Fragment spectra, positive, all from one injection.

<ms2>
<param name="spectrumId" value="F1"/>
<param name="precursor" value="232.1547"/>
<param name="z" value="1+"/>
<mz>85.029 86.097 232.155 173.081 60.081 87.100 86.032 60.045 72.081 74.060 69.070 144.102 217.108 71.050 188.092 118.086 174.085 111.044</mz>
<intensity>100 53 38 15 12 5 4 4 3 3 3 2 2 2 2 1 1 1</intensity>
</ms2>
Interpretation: CAR 4:0, C11H21NO4, [M+H]+; acylcarnitine by its class-specific fragments. RT = 0.7 min.
Peaks:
- 60.081 C3H10N+ loss of C8H12O4
- 85.029 C4H5O2+ loss of C7H17NO2
- 86.097 C5H12N+ loss of C6H10O4
- 173.081 C8H13O4+ loss of C3H9N
- 232.155 C11H22NO4+ (precursor)

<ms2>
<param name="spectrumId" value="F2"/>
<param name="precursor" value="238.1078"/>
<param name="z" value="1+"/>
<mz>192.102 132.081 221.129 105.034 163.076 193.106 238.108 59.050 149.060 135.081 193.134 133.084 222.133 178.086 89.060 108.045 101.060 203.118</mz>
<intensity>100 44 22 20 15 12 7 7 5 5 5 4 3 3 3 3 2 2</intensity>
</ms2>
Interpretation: Likely formula C12H15NO4 ([M+H]+, ion C12H16NO4+). Confidence 0.97. RT = 0.9 min.
Peaks:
- 59.050 C3H7O+ loss of C9H9NO3
- 105.034 C7H5O+ loss of C5H11NO3
- 132.081 C9H10N+ loss of C3H6O4
- 135.081 C9H11O+ loss of C3H5NO3
- 149.060 C9H9O2+ loss of C3H7NO2
- 163.076 C10H11O2+ loss of C2H5NO2
- 192.102 C11H14NO2+ loss of CH2O2
- 238.108 C12H16NO4+ (precursor)

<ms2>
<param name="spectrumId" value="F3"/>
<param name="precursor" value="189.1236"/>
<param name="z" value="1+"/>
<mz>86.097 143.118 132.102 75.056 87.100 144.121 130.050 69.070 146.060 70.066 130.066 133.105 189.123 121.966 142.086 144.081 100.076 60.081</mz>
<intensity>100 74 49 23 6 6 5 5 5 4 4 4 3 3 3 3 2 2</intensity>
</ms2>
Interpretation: Likely formula C8H16N2O3 ([M+H]+, ion C8H17N2O3+). Confidence 0.94. RT = 0.6 min.
Possible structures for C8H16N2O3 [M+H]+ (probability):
- 0.15 Gly-Ile, CCC(C)C(NC(=O)CN)C(=O)O
- 0.12 Gly-Leu, CC(C)CC(NC(=O)CN)C(=O)O
- 0.73 something else
Peaks:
- 69.070 C5H9+ loss of C3H8N2O3
- 70.066 C4H8N+ loss of C4H9NO3
- 75.056 C2H7N2O+ loss of C6H10O2
- 86.097 C5H12N+ loss of C3H5NO3
- 130.050 C5H8NO3+ loss of C3H9N
- 132.102 C6H14NO2+ loss of C2H3NO
- 143.118 C7H15N2O+ loss of CH2O2
- 189.123 C8H17N2O3+ (precursor)

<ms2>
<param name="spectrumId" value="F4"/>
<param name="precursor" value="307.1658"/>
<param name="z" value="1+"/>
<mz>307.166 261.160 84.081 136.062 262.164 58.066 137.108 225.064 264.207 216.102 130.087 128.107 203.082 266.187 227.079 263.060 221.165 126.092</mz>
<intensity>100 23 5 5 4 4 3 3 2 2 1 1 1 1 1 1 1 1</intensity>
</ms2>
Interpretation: The ion is C16H23N2O4+. Confidence 0.98. RT = 0.7 min.
Peaks:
- 58.066 C3H8N+
- 84.081 C5H10N+
- 128.107 C7H14NO+ loss of C9H9NO3
- 130.087 C6H12NO2+ loss of C10H11NO2
- 137.108 C8H13N2+ loss of C8H10O4
- 203.082 C11H11N2O2+ loss of C5H12O2
- 216.102 C13H14NO2+ loss of C3H9NO2
- 261.160 C15H21N2O2+ loss of CH2O2
- 307.166 C16H23N2O4+ (precursor)

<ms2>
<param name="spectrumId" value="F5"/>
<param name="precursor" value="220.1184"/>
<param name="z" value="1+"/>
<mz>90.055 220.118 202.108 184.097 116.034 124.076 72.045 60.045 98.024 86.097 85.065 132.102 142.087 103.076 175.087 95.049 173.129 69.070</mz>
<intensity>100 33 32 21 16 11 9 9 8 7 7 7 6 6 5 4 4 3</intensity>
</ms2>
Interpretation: Putatively pantothenic acid (C9H17NO5, [M+H]+): CC(C)(CO)C(O)C(=O)NCCC(=O)O. RT = 0.6 min.
Peaks:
- 69.070 C5H9+ loss of C4H9NO5
- 72.045 C3H6NO+ loss of C6H12O4
- 85.065 C5H9O+ loss of C4H9NO4
- 86.097 C5H12N+ loss of C4H6O5
- 90.055 C3H8NO2+ loss of C6H10O3
- 95.049 C6H7O+ loss of C3H11NO4
- 98.024 C4H4NO2+ loss of C5H14O3
- 103.076 C5H11O2+ from *C(O)C(C)(C)CO
- 116.034 C4H6NO3+ from *C(=O)NCCC(=O)O
- 124.076 C7H10NO+ loss of C2H8O4
- 142.087 C7H12NO2+ loss of C2H6O3
- 184.097 C9H14NO3+ loss of 2 H2O
- 202.108 C9H16NO4+ loss of H2O
- 220.118 C9H18NO5+ (precursor)

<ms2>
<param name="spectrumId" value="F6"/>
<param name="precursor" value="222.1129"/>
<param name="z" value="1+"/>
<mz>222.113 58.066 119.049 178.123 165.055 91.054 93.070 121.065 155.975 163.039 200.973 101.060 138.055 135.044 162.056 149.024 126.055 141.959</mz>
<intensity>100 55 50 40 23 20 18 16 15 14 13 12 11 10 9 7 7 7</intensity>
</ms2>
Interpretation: The ion is C12H16NO3+. Confidence 1.00. RT = 0.9 min.
Peaks:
- 58.066 C3H8N+ loss of C9H8O3
- 91.054 C7H7+ loss of C5H9NO3
- 93.070 C7H9+ loss of C5H7NO3
- 101.060 C5H9O2+ loss of C7H7NO
- 119.049 C8H7O+ loss of C4H9NO2
- 121.065 C8H9O+ loss of C4H7NO2
- 126.055 C6H8NO2+ loss of C6H8O
- 135.044 C8H7O2+ loss of C4H9NO
- 138.055 C7H8NO2+ loss of C5H8O
- 149.024 C8H5O3+ loss of C4H11N
- 162.056 C9H8NO2+ loss of C3H8O
- 163.039 C9H7O3+ loss of C3H9N
- 165.055 C9H9O3+ loss of C3H7N
- 178.123 C11H16NO+ loss of CO2
- 222.113 C12H16NO3+ (precursor)

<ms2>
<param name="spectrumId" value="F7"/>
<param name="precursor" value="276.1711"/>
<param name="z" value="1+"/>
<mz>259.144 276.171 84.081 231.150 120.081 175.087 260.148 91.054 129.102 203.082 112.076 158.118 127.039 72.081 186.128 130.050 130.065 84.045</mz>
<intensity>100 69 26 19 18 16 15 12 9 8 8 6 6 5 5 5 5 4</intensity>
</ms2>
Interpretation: The ion is C15H22N3O2+. Confidence 1.00. RT = 0.6 min.
Possible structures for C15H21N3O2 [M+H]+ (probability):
- 0.41 3-(4-aminobutyl)-6-benzylpiperazine-2,5-dione, NCCCCC1NC(=O)C(Cc2ccccc2)NC1=O
- 0.59 something else
Peaks:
- 72.081 C4H10N+
- 84.045 C4H6NO+ loss of C11H16N2O
- 84.081 C5H10N+ loss of C10H12N2O2
- 91.054 C7H7+ loss of C8H15N3O2
- 112.076 C6H10NO+ loss of C9H12N2O
- 120.081 C8H10N+ loss of C7H12N2O2
- 129.102 C6H13N2O+ loss of C9H9NO
- 130.065 C9H8N+ loss of C6H14N2O2
- 158.118 C8H16NO2+ loss of C7H6N2
- 175.087 C10H11N2O+ loss of C5H11NO
- 186.128 C13H16N+ loss of C2H6N2O2
- 203.082 C11H11N2O2+ loss of C4H11N
- 231.150 C14H19N2O+ loss of CH3NO
- 259.144 C15H19N2O2+ loss of NH3
- 276.171 C15H22N3O2+ (precursor)

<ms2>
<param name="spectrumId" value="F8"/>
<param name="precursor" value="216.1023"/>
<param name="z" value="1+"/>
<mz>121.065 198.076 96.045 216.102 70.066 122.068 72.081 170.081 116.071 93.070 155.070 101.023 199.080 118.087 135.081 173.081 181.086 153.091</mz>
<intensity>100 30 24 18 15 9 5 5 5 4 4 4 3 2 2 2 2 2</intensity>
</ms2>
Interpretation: The ion is C13H14NO2+. Confidence 1.00. RT = 0.8 min.
Peaks:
- 70.066 C4H8N+ loss of C9H6O2
- 96.045 C5H6NO+ loss of C8H8O
- 116.071 C5H10NO2+ loss of C8H4
- 121.065 C8H9O+ loss of C5H5NO
- 216.102 C13H14NO2+ (precursor)

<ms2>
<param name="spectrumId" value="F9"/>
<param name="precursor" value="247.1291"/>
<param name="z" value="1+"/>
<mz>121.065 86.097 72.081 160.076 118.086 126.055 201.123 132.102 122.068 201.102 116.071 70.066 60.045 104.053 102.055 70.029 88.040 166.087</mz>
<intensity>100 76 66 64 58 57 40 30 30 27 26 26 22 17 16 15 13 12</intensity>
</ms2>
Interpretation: Likely formula C10H18N2O5 ([M+H]+, ion C10H19N2O5+). Likely class: Carboxylic acids and derivatives. Confidence 0.99. RT = 0.8 min.
Possible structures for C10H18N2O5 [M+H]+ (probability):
- 0.08 Asp-Ile, CCC(C)C(NC(=O)C(N)CC(=O)O)C(=O)O
- 0.03 aspartylleucine, CC(C)CC(NC(=O)C(N)CC(=O)O)C(=O)O
- 0.89 something else
Peaks:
- 60.045 C2H6NO+ loss of C8H13NO4
- 70.029 C3H4NO+ loss of C7H15NO4
- 70.066 C4H8N+ loss of C6H11NO5
- 72.081 C4H10N+ loss of C6H9NO5
- 86.097 C5H12N+ loss of C5H7NO5
- 88.040 C3H6NO2+ loss of C7H13NO3
- 102.055 C4H8NO2+ loss of C6H11NO3
- 116.071 C5H10NO2+ loss of C5H9NO3
- 118.086 C5H12NO2+ loss of C5H7NO3
- 121.065 C8H9O+ loss of C2H10N2O4
- 126.055 C6H8NO2+ loss of C4H11NO3
- 132.102 C6H14NO2+ loss of C4H5NO3
- 166.087 C9H12NO2+ loss of CH7NO3
- 201.123 C9H17N2O3+ loss of CH2O2

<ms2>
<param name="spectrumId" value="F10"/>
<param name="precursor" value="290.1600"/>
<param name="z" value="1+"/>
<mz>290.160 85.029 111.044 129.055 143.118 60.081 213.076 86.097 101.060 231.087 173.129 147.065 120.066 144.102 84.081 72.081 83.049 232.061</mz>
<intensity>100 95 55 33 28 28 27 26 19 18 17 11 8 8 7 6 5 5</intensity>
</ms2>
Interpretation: Lipid: CAR 6:1;O2 (C13H23NO6, [M+H]+). RT = 0.6 min.
Peaks:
- 60.081 C3H10N+
- 72.081 C4H10N+
- 83.049 C5H7O+
- 84.081 C5H10N+
- 85.029 C4H5O2+
- 86.097 C5H12N+
- 101.060 C5H9O2+ loss of C8H15NO4
- 111.044 C6H7O2+ loss of C7H17NO4
- 120.066 C4H10NO3+ loss of C9H14O3
- 129.055 C6H9O3+ loss of C7H15NO3
- 144.102 C7H14NO2+ loss of C6H10O4
- 147.065 C6H11O4+ loss of C7H13NO2
- 213.076 C10H13O5+ loss of C3H11NO
- 231.087 C10H15O6+ loss of C3H9N
- 290.160 C13H24NO6+ (precursor)

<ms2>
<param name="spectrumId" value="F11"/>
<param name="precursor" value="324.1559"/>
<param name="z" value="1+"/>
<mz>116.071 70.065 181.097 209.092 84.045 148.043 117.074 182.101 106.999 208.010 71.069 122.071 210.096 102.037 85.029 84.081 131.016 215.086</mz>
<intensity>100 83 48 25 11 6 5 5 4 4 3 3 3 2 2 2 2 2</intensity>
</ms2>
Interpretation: Likely formula C15H21N3O5 ([M+H]+, ion C15H22N3O5+). Confidence 0.97. RT = 0.6 min.
Possible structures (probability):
- 0.23 O=C1CCC(C(=O)N2CCCC2C(=O)N2CCCC2C(=O)O)N1 as [M+H]+ (in silico)
- 0.05 Glu-Pro-Pro, NC(CCC(=O)O)C(=O)N1CCCC1C(=O)N1CCCC1C(=O)O as [M+H-H2O]+
- 0.72 something else
Peaks:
- 70.065 C4H8N+
- 84.045 C4H6NO+
- 106.999 C2H3O5+
- 116.071 C5H10NO2+
- 181.097 C9H13N2O2+ loss of C6H9NO3
- 209.092 C10H13N2O3+ loss of C5H9NO2

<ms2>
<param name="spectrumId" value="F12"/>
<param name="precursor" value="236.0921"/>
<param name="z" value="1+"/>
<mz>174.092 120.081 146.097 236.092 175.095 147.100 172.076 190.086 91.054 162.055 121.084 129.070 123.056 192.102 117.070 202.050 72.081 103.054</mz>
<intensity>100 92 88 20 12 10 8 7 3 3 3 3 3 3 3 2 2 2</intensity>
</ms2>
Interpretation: Likely formula C12H13NO4 ([M+H]+, ion C12H14NO4+). Confidence 0.95. RT = 0.6 min.
Possible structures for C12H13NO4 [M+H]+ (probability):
- 0.14 2-(2-oxopropanoylamino)-3-phenylpropanoic acid, CC(=O)C(=O)NC(Cc1ccccc1)C(=O)O
- 0.05 2-(ethenoxycarbonylamino)-3-phenylpropanoic acid, C=COC(=O)NC(Cc1ccccc1)C(=O)O
- 0.81 something else
Peaks:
- 120.081 C8H10N+ loss of C4H4O4
- 146.097 C10H12N+ loss of C2H2O4
- 172.076 C11H10NO+ loss of CH2O2 + H2O
- 174.092 C11H12NO+ loss of CH2O3
- 190.086 C11H12NO2+ loss of CH2O2
- 236.092 C12H14NO4+ (precursor)

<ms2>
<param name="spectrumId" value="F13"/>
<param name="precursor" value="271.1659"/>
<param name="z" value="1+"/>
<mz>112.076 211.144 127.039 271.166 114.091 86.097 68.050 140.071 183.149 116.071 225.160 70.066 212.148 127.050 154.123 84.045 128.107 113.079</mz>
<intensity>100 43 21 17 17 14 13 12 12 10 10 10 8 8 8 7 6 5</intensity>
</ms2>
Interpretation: Likely formula C13H22N2O4 ([M+H]+, ion C13H23N2O4+). Confidence 0.95. RT = 0.7 min.
Peaks:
- 68.050 C4H6N+
- 70.066 C4H8N+
- 84.045 C4H6NO+ loss of C9H17NO3
- 86.097 C5H12N+ loss of C8H11NO4
- 112.076 C6H10NO+ loss of C7H13NO3
- 114.091 C6H12NO+ loss of C7H11NO3
- 116.071 C5H10NO2+ loss of C8H13NO2
- 127.039 C6H7O3+ loss of C7H16N2O
- 127.050 C5H7N2O2+ loss of C8H16O2
- 128.107 C7H14NO+ loss of C6H9NO3
- 140.071 C7H10NO2+ loss of C6H13NO2
- 154.123 C9H16NO+ loss of C4H7NO3
- 183.149 C10H19N2O+ loss of C3H4O3
- 211.144 C11H19N2O2+ loss of C2H4O2
- 225.160 C12H21N2O2+ loss of CH2O2
- 271.166 C13H23N2O4+ (precursor)

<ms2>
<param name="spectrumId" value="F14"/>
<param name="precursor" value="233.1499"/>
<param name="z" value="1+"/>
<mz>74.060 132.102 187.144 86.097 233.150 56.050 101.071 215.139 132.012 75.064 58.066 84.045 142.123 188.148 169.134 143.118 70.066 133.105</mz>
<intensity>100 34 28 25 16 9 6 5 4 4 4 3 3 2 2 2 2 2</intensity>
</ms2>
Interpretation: The ion is C10H21N2O4+. Confidence 1.00. RT = 0.5 min.
Peaks:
- 56.050 C3H6N+ loss of C7H15NO4
- 74.060 C3H8NO+ loss of C7H13NO3
- 86.097 C5H12N+ loss of C5H9NO4
- 101.071 C4H9N2O+ loss of C6H12O3
- 132.102 C6H14NO2+ loss of C4H7NO2
- 187.144 C9H19N2O2+ loss of CH2O2
- 215.139 C10H19N2O3+ loss of H2O
- 233.150 C10H21N2O4+ (precursor)

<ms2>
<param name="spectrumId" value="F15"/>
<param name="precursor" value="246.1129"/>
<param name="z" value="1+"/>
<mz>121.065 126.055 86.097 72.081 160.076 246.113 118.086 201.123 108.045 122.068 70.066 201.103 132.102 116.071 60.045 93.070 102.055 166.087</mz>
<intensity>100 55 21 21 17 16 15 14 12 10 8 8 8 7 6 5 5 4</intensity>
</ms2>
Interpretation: The ion is C14H16NO3+. Confidence 0.98. RT = 0.8 min.
Peaks:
- 60.045 C2H6NO+ loss of C12H10O2
- 70.066 C4H8N+ loss of C10H8O3
- 72.081 C4H10N+ loss of C10H6O3
- 93.070 C7H9+ loss of C7H7NO3
- 102.055 C4H8NO2+ loss of C10H8O
- 108.045 C6H6NO+ loss of C8H10O2
- 116.071 C5H10NO2+ loss of C9H6O
- 121.065 C8H9O+ loss of C6H7NO2
- 126.055 C6H8NO2+ loss of C8H8O
- 160.076 C10H10NO+ loss of C4H6O2
- 166.087 C9H12NO2+ loss of C5H4O
- 246.113 C14H16NO3+ (precursor)

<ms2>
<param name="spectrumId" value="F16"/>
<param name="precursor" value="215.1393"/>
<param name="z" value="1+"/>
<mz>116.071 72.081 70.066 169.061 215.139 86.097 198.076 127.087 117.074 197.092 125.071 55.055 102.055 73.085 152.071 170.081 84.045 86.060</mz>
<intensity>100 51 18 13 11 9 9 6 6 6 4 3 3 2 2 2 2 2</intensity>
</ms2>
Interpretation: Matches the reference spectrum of Valylproline. Formula C10H18N2O3, ion [M+H]+, structure CC(C)C(N)C(=O)N1CCCC1C(=O)O. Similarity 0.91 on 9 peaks. RT = 0.6 min.
Peaks:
- 55.055 C4H7+ loss of C6H12N2O3
- 70.066 C4H8N+ pyrrolinium (proline/pyrrolidine immonium)
- 72.081 C4H10N+ valine immonium
- 84.045 C4H6NO+ loss of C6H13NO2
- 86.097 C5H12N+ loss of C5H7NO3
- 116.071 C5H10NO2+ from *N1CCCC1C(=O)O
- 125.071 C6H9N2O+ loss of C4H10O2
- 127.087 C6H11N2O+ loss of C4H8O2
- 152.071 C8H10NO2+ loss of C2H9NO
- 170.081 C8H12NO3+ loss of C2H7N
- 215.139 C10H19N2O3+ (precursor)

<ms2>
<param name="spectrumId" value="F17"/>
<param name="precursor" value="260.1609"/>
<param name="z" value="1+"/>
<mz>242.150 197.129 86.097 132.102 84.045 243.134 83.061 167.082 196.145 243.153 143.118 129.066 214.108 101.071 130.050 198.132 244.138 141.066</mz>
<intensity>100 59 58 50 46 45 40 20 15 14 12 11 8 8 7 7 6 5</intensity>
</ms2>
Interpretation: Likely formula C11H21N3O4 ([M+H]+, ion C11H22N3O4+). Confidence 0.98. RT = 0.6 min.
Possible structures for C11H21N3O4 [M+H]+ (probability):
- 0.10 Gln-Ile, CCC(C)C(NC(=O)C(N)CCC(N)=O)C(=O)O
- 0.06 Gln-Leu, CC(C)CC(NC(=O)C(N)CCC(N)=O)C(=O)O
- 0.84 something else
Peaks:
- 83.061 C4H7N2+ loss of C7H15NO4
- 84.045 C4H6NO+ loss of C7H16N2O3
- 86.097 C5H12N+ loss of C6H10N2O4
- 101.071 C4H9N2O+ loss of C7H13NO3
- 129.066 C5H9N2O2+ loss of C6H13NO2
- 130.050 C5H8NO3+ loss of C6H14N2O
- 132.102 C6H14NO2+ loss of C5H8N2O2
- 141.066 C6H9N2O2+ loss of C5H13NO2
- 143.118 C7H15N2O+ loss of C4H7NO3
- 167.082 C8H11N2O2+ loss of C3H11NO2
- 196.145 C10H18N3O+ loss of CH2O2 + H2O
- 197.129 C10H17N2O2+ loss of CH5NO2
- 214.108 C10H16NO4+ loss of CH6N2
- 242.150 C11H20N3O3+ loss of H2O
- 243.134 C11H19N2O4+ loss of NH3

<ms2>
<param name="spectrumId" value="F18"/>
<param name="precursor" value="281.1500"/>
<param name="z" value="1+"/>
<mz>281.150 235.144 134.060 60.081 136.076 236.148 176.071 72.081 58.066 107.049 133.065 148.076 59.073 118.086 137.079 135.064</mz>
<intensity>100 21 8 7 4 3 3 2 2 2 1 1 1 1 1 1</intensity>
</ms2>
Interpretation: Ion formula probably C14H21N2O4+. Confidence 0.90. RT = 0.6 min.
Peaks:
- 58.066 C3H8N+
- 60.081 C3H10N+
- 72.081 C4H10N+
- 107.049 C7H7O+ loss of C7H14N2O3
- 133.065 C9H9O+ loss of C5H12N2O3
- 134.060 C8H8NO+ loss of C6H13NO3
- 136.076 C8H10NO+ loss of C6H11NO3
- 148.076 C9H10NO+ loss of C5H11NO3
- 176.071 C10H10NO2+ loss of C4H11NO2
- 235.144 C13H19N2O2+ loss of CH2O2
- 281.150 C14H21N2O4+ (precursor)

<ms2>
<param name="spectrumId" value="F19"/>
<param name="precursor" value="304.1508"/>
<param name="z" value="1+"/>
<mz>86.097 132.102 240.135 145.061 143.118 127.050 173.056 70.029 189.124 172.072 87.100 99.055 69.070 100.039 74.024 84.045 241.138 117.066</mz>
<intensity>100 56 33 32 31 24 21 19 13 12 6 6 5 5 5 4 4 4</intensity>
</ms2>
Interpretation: Likely formula C12H21N3O6 ([M+H]+, ion C12H22N3O6+). Likely class: Polypeptides. Confidence 0.98. RT = 0.8 min.
Possible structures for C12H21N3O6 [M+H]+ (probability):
- 0.16 Asp-Gly-Leu, CC(C)CC(NC(=O)CNC(=O)C(N)CC(=O)O)C(=O)O
- 0.09 Asp-Gly-Ile, CCC(C)C(NC(=O)CNC(=O)C(N)CC(=O)O)C(=O)O
- 0.75 something else
Peaks:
- 69.070 C5H9+
- 70.029 C3H4NO+
- 74.024 C2H4NO2+
- 84.045 C4H6NO+
- 86.097 C5H12N+
- 99.055 C4H7N2O+
- 100.039 C4H6NO2+
- 117.066 C4H9N2O2+ loss of C8H13NO4
- 127.050 C5H7N2O2+ loss of C7H15NO4
- 132.102 C6H14NO2+ loss of C6H8N2O4
- 143.118 C7H15N2O+ loss of C5H7NO5
- 145.061 C5H9N2O3+ loss of C7H13NO3
- 172.072 C6H10N3O3+ loss of C6H12O3
- 173.056 C6H9N2O4+ loss of C6H13NO2
- 189.124 C8H17N2O3+ loss of C4H5NO3
- 240.135 C11H18N3O3+ loss of CH2O2 + H2O

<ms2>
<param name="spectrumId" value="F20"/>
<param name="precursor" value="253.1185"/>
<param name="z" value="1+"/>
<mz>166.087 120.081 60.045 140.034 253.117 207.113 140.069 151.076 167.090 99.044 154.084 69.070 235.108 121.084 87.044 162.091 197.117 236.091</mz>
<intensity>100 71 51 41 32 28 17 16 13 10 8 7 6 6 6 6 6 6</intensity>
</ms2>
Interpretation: [M+H]+ of C12H16N2O4. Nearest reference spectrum Ser-phe, NC(CO)C(=O)NC(Cc1ccccc1)C(=O)O; the fit is partial, so an isomer is as likely. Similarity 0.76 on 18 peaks. RT = 0.8 min.
Peaks:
- 60.045 C2H6NO+ loss of C10H11NO3
- 69.070 C5H9+ loss of C7H8N2O4
- 120.081 C8H10N+ loss of C4H7NO4
- 162.091 C10H12NO+ loss of C2H5NO3
- 166.087 C9H12NO2+ loss of C3H5NO2
- 207.113 C11H15N2O2+ loss of CH2O2
- 235.108 C12H15N2O3+ loss of H2O
- 253.117 C12H17N2O4+ (precursor)

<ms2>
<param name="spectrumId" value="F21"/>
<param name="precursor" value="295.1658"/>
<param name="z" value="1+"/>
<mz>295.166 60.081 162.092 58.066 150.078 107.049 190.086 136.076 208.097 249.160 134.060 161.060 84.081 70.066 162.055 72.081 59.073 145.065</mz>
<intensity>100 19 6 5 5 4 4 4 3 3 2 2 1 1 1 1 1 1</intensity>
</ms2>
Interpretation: Likely formula C15H23N2O4 ([M]+, ion C15H23N2O4+). Confidence 0.93. RT = 0.7 min.
Possible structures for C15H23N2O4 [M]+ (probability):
- 0.22 CC(C(=O)NC(Cc1ccc(O)cc1)C(=O)O)[N+](C)(C)C (in silico)
- 0.78 something else
Peaks:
- 58.066 C3H8N+
- 60.081 C3H10N+
- 70.066 C4H8N+
- 72.081 C4H10N+
- 84.081 C5H10N+
- 107.049 C7H7O+ loss of C8H16N2O3
- 134.060 C8H8NO+ loss of C7H15NO3
- 136.076 C8H10NO+ loss of C7H13NO3
- 145.065 C10H9O+ loss of C5H14N2O3
- 161.060 C10H9O2+ loss of C5H14N2O2
- 162.055 C9H8NO2+ loss of C6H15NO2
- 162.092 C10H12NO+ loss of C5H11NO3
- 190.086 C11H12NO2+ loss of C4H11NO2
- 208.097 C11H14NO3+ loss of C4H9NO
- 249.160 C14H21N2O2+ loss of CH2O2
- 295.166 C15H23N2O4+ (precursor)

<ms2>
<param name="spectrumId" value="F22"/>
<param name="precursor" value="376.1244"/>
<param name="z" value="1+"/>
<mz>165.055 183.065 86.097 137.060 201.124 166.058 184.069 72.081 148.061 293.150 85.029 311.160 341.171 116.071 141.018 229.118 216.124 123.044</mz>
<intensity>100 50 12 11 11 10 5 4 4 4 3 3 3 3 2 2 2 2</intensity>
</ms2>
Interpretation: Likely formula C15H18O10 ([M+NH4]+, ion C15H22NO10+). Confidence 0.97. RT = 0.7 min.
Possible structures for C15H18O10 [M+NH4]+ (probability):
- 0.08 O=C(O)CCc1cc(O)cc(OC2OC(C(=O)O)C(O)C(O)C2O)c1
- 0.03 O=C(CCc1cc(O)cc(O)c1)OC1OC(C(=O)O)C(O)C(O)C1O (in silico)
- 0.89 something else
Peaks:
- 137.060 C8H9O2+
- 165.055 C9H9O3+
- 183.065 C9H11O4+ loss of C6H11NO6

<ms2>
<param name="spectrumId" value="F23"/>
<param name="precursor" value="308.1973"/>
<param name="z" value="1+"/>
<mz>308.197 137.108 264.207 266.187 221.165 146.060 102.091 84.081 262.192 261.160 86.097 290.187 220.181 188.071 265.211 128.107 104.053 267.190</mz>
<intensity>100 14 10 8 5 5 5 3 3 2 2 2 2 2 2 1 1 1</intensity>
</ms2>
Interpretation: Likely formula C16H25N3O3 ([M+H]+, ion C16H26N3O3+). Confidence 0.71. RT = 0.8 min.
Peaks:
- 84.081 C5H10N+
- 86.097 C5H12N+
- 102.091 C5H12NO+
- 128.107 C7H14NO+ loss of C9H12N2O2
- 137.108 C8H13N2+ loss of C8H13NO3
- 146.060 C9H8NO+ loss of C7H18N2O2
- 220.181 C13H22N3+ loss of C3H4O3
- 221.165 C13H21N2O+ loss of C3H5NO2
- 261.160 C15H21N2O2+ loss of CH5NO
- 262.192 C15H24N3O+ loss of CH2O2
- 264.207 C15H26N3O+ loss of CO2
- 266.187 C14H24N3O2+ loss of C2H2O
- 290.187 C16H24N3O2+ loss of H2O
- 308.197 C16H26N3O3+ (precursor)

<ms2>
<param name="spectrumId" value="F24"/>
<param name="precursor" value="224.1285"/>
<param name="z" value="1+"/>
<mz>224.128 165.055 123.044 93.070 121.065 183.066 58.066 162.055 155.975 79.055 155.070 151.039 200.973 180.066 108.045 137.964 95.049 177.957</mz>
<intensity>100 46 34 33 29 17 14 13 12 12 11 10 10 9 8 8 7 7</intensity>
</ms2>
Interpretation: The ion is C12H18NO3+. Confidence 0.97. RT = 0.7 min.
Peaks:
- 58.066 C3H8N+ loss of C9H10O3
- 79.055 C6H7+ loss of C6H11NO3
- 93.070 C7H9+ loss of C5H9NO3
- 95.049 C6H7O+ loss of C6H11NO2
- 108.045 C6H6NO+ loss of C6H12O2
- 121.065 C8H9O+ loss of C4H9NO2
- 123.044 C7H7O2+ loss of C5H11NO
- 151.039 C8H7O3+ loss of C4H11N
- 155.070 C8H11O3+ loss of C4H7N
- 162.055 C9H8NO2+ loss of C3H10O
- 165.055 C9H9O3+ loss of C3H9N
- 180.066 C9H10NO3+ loss of C3H8
- 224.128 C12H18NO3+ (precursor)

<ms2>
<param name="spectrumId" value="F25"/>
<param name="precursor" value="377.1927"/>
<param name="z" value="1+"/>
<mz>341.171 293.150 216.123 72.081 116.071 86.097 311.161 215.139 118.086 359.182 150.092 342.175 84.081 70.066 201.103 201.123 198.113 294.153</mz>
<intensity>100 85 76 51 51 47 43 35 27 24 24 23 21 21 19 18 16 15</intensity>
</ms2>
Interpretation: Likely formula C16H28N2O8 ([M+H]+, ion C16H29N2O8+). Confidence 0.93. RT = 0.6 min.
Peaks:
- 70.066 C4H8N+
- 72.081 C4H10N+
- 84.081 C5H10N+
- 86.097 C5H12N+
- 116.071 C5H10NO2+
- 118.086 C5H12NO2+
- 150.092 C9H12NO+
- 198.113 C10H16NO3+ loss of C6H13NO5
- 201.103 C12H13N2O+ loss of C4H16O7
- 201.123 C9H17N2O3+ loss of C7H12O5
- 215.139 C10H19N2O3+ loss of C6H10O5
- 216.123 C10H18NO4+ loss of C6H11NO4
- 293.150 C15H21N2O4+ loss of CH8O4
- 311.161 C15H23N2O5+ loss of CH6O3
- 341.171 C16H25N2O6+ loss of 2 H2O
- 359.182 C16H27N2O7+ loss of H2O

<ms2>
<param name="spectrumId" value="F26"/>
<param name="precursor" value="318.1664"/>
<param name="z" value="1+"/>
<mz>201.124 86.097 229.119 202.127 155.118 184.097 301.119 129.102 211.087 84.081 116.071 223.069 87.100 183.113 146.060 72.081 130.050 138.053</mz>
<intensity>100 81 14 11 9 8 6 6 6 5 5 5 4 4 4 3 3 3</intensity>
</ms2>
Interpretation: Likely formula C13H23N3O6 ([M+H]+, ion C13H24N3O6+). Confidence 0.98. RT = 0.7 min.
Possible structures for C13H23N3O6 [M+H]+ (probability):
- 0.16 Asp-Ile-Ala, CCC(C)C(NC(=O)C(N)CC(=O)O)C(=O)NC(C)C(=O)O
- 0.09 Leu-Asp-Ala, CC(C)CC(N)C(=O)NC(CC(=O)O)C(=O)NC(C)C(=O)O
- 0.07 Asp-Leu-Ala, CC(C)CC(NC(=O)C(N)CC(=O)O)C(=O)NC(C)C(=O)O
- 0.04 Ile-Asp-Ala, CCC(C)C(N)C(=O)NC(CC(=O)O)C(=O)NC(C)C(=O)O
- 0.64 something else
Peaks:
- 84.081 C5H10N+
- 86.097 C5H12N+
- 116.071 C5H10NO2+
- 129.102 C6H13N2O+ loss of C7H11NO5
- 155.118 C8H15N2O+ loss of C5H9NO5
- 183.113 C9H15N2O2+ loss of C4H9NO4
- 184.097 C9H14NO3+ loss of C4H10N2O3
- 201.124 C9H17N2O3+ loss of C4H7NO3
- 229.119 C10H17N2O4+ loss of C3H7NO2

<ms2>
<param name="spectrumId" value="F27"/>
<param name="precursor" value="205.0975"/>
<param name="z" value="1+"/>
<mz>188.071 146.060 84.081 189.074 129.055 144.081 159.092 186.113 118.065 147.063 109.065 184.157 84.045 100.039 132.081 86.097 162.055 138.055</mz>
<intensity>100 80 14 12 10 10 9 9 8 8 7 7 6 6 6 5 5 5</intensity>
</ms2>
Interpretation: Formula C11H12N2O2, ion [M+H]+. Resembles Tryptophan (NC(Cc1c[nH]c2ccccc12)C(=O)O) but not peak for peak; possibly an isomer. Could also be O=C(O)CNCc1c[nH]c2ccccc12. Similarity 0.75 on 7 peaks. RT = 0.7 min.
Peaks:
- 118.065 C8H8N+ loss of C3H5NO2
- 132.081 C9H10N+ loss of C2H3NO2
- 144.081 C10H10N+ loss of CH3NO2
- 146.060 C9H8NO+ loss of C2H5NO
- 159.092 C10H11N2+ loss of CH2O2
- 188.071 C11H10NO2+ loss of NH3

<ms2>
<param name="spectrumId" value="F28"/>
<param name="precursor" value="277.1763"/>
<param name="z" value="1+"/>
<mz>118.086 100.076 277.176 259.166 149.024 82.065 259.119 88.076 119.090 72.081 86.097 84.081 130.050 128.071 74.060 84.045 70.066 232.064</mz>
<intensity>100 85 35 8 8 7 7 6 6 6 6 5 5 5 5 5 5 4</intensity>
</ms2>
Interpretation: Likely formula C12H24N2O5 ([M+H]+, ion C12H25N2O5+). Likely class: Carboxylic acids and derivatives. Confidence 0.96. RT = 0.8 min.
Peaks:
- 70.066 C4H8N+
- 72.081 C4H10N+
- 74.060 C3H8NO+
- 82.065 C5H8N+ loss of C7H17NO5
- 84.045 C4H6NO+ loss of C8H19NO4
- 84.081 C5H10N+ loss of C7H15NO5
- 86.097 C5H12N+ loss of C7H13NO5
- 88.076 C4H10NO+ loss of C8H15NO4
- 100.076 C5H10NO+ loss of C7H15NO4
- 118.086 C5H12NO2+ loss of C7H13NO3
- 128.071 C6H10NO2+ loss of C6H15NO3
- 130.050 C5H8NO3+ loss of C7H17NO2
- 149.024 C8H5O3+ loss of C4H20N2O2
- 259.166 C12H23N2O4+ loss of H2O
- 277.176 C12H25N2O5+ (precursor)

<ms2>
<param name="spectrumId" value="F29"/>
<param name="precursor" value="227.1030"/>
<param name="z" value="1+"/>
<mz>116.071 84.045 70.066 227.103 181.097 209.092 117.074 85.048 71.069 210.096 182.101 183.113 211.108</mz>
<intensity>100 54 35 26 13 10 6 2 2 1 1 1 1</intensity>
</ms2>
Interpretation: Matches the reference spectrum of PyroGlu-Pro. Formula C10H14N2O4, ion [M+H]+, structure O=C1CCC(C(=O)N2CCCC2C(=O)O)N1. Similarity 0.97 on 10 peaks. RT = 0.5 min.
Peaks:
- 70.066 C4H8N+ pyrrolinium (proline/pyrrolidine immonium)
- 84.045 C4H6NO+ from *C1CCC(=O)N1
- 116.071 C5H10NO2+ loss of C5H5NO2
- 181.097 C9H13N2O2+ loss of CH2O2
- 183.113 C9H15N2O2+ loss of CO2
- 209.092 C10H13N2O3+ loss of H2O
- 227.103 C10H15N2O4+ (precursor)

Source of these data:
Source: Mus musculus
MS platform: Q Exactive
Preparation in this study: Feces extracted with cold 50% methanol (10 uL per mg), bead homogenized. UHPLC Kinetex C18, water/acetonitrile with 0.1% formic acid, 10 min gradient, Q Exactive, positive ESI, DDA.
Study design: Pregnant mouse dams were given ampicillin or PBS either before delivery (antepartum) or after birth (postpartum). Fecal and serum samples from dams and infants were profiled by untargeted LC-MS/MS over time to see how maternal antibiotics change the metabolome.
Method: C18 positive mode DDA Q Exactive
Material: feces
Title: Maternal Infant Mouse Antibiotics
Repository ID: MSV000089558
